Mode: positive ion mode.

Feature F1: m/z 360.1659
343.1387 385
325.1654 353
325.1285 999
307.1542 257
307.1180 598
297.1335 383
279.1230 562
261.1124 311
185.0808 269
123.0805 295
Composition C16H26NO8+; not identified further. (p = 1.00). It comes off at 3.7 min.
Annotated peaks: m/z 123.0805 C8H11O+; m/z 185.0808 C9H13O4+ (C7H13NO4 lost); m/z 261.1124 C15H17O4+ (CH9NO4 lost); m/z 279.1230 C15H19O5+ (CH7NO3 lost); m/z 297.1335 C15H21O6+ (CH5NO2 lost); m/z 307.1180 C16H19O6+ (2 H2O + NH3 lost); m/z 325.1285 C16H21O7+ (H2O + NH3 lost); m/z 343.1387 C16H23O8+ (NH3 lost)

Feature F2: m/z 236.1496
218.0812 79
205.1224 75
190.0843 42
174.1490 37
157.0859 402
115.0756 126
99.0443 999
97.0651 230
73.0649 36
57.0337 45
C10H22NO5+; most likely C10H18O5 as [M+NH4]+. No structure assigned. (p = 0.93). It comes off at 3.8 min.
Annotated peaks: m/z 57.0337 C3H5O+ (C7H17NO4 lost); m/z 97.0651 C6H9O+ (C4H13NO4 lost); m/z 99.0443 C5H7O2+ (C5H15NO3 lost); m/z 115.0756 C6H11O2+ (C4H11NO3 lost); m/z 157.0859 C8H13O3+ (C2H9NO2 lost)

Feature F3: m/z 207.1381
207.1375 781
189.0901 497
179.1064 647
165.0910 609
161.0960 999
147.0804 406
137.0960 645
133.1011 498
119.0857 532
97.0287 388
Composition C13H19O2+; not identified further. (p = 0.99). It comes off at 3.8 min.
Annotated peaks: m/z 97.0287 C5H5O2+ (C8H14 lost); m/z 119.0857 C9H11+ (C4H8O2 lost); m/z 133.1011 C10H13+ (C3H6O2 lost); m/z 137.0960 C9H13O+ (C4H6O lost); m/z 147.0804 C10H11O+ (C3H8O lost); m/z 161.0960 C11H13O+ (C2H6O lost); m/z 165.0910 C10H13O2+ (C3H6 lost); m/z 179.1064 C11H15O2+ (C2H4 lost); m/z 207.1375 precursor

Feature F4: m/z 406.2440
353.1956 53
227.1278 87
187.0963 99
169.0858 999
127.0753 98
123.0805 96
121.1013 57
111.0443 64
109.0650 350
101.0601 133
C19H36NO8+; most likely C19H32O8 as [M+NH4]+. No structure assigned. (p = 0.98). It comes off at 3.8 min.
Annotated peaks: m/z 101.0601 C5H9O2+; m/z 109.0650 C7H9O+; m/z 111.0443 C6H7O2+; m/z 121.1013 C9H13+; m/z 123.0805 C8H11O+; m/z 127.0753 C7H11O2+; m/z 169.0858 C9H13O3+; m/z 187.0963 C9H15O4+; m/z 227.1278 C12H19O4+ (C7H17NO4 lost); m/z 353.1956 C19H29O6+ (2 H2O + NH3 lost)

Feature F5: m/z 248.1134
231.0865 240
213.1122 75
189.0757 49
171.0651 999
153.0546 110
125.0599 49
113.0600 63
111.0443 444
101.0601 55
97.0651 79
C10H18NO6+; most likely C10H14O6 as [M+NH4]+. No structure assigned. (p = 0.99). It comes off at 3.8 min.
Annotated peaks: m/z 97.0651 C6H9O+ (C4H9NO5 lost); m/z 101.0601 C5H9O2+ (C5H9NO4 lost); m/z 111.0443 C6H7O2+ (C4H11NO4 lost); m/z 113.0600 C6H9O2+ (C4H9NO4 lost); m/z 125.0599 C7H9O2+ (C3H9NO4 lost); m/z 153.0546 C8H9O3+ (C2H9NO3 lost); m/z 171.0651 C8H11O4+ (C2H7NO2 lost); m/z 189.0757 C8H13O5+ (C2H5NO lost); m/z 231.0865 C10H15O6+ (NH3 lost)

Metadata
Study organism: Cyanobacteria
Mass spectrometer: Q Exactive
Preparation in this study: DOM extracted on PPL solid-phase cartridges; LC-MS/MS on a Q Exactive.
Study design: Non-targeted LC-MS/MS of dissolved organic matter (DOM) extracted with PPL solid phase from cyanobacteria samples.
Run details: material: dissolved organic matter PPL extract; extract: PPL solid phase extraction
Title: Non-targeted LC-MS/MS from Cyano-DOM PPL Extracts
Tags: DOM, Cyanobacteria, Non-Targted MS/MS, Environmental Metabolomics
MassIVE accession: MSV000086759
